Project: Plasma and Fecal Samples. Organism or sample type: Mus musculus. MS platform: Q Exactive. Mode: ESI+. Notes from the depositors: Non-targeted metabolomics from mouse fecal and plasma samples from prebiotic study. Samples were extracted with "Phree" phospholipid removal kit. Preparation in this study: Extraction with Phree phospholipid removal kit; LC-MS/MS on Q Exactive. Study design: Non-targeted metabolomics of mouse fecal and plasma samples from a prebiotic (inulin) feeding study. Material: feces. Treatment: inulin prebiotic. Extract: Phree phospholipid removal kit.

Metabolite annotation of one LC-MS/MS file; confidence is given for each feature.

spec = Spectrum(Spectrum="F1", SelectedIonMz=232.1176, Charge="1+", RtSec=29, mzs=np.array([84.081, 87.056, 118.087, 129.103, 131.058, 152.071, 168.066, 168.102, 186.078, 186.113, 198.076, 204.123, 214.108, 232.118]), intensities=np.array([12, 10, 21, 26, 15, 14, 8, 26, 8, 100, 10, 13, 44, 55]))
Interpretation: Ion formula C10H18NO5+; adduct and structure open. Likely class: Carboxylic acids and derivatives.
Peak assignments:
232.118 C10H18NO5+ (precursor)
214.108 C10H16NO4+
204.123 C9H18NO4+
198.076 C9H12NO4+
186.113 C9H16NO3+
168.102 C9H14NO2+
168.066 C8H10NO3+
152.071 C8H10NO2+
118.087 C5H12NO2+
84.081 C5H10N+

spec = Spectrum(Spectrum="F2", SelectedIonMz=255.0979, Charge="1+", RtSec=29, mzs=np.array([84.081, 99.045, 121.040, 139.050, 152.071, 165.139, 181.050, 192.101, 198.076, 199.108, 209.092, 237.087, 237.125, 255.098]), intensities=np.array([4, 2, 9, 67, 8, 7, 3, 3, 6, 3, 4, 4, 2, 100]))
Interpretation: Ion formula C11H15N2O5+; adduct and structure open.
Peak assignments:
255.098 C11H15N2O5+ (precursor)
237.087 C11H13N2O4+
209.092 C10H13N2O3+
199.108 C9H15N2O3+
198.076 C9H12NO4+
181.050 C9H9O4+
152.071 C8H10NO2+
139.050 C6H7N2O2+
121.040 C6H5N2O+
84.081 C5H10N+

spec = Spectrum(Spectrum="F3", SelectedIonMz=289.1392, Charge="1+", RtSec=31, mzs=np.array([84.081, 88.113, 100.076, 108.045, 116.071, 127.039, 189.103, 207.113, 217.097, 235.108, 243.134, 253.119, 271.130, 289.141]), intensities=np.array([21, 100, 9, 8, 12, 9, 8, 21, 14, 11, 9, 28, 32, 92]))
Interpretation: C12H21N2O6+; most likely C12H20N2O6 as [M+H]+. No structure assigned.
Chance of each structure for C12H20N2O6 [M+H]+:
4-[6-(2,3,4-trihydroxybutyl)pyrazin-2-yl]butane-1,2,3-triol, OCC(O)C(O)Cc1cncc(CC(O)C(O)CO)n1, p=7%
4-[5-(2,3,4-trihydroxybutyl)pyrazin-2-yl]butane-1,2,3-triol, OCC(O)C(O)Cc1cnc(CC(O)C(O)CO)cn1 (in silico), p=5%
not listed, p=88%
Peak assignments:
289.141 C12H21N2O6+ (precursor)
271.130 C12H19N2O5+
253.119 C12H17N2O4+
243.134 C11H19N2O4+
235.108 C12H15N2O3+
217.097 C12H13N2O2+
207.113 C11H15N2O2+
189.103 C11H13N2O+
127.039 C6H7O3+
116.071 C5H10NO2+
108.045 C6H6NO+
100.076 C5H10NO+
88.113 C5H14N+
84.081 C5H10N+
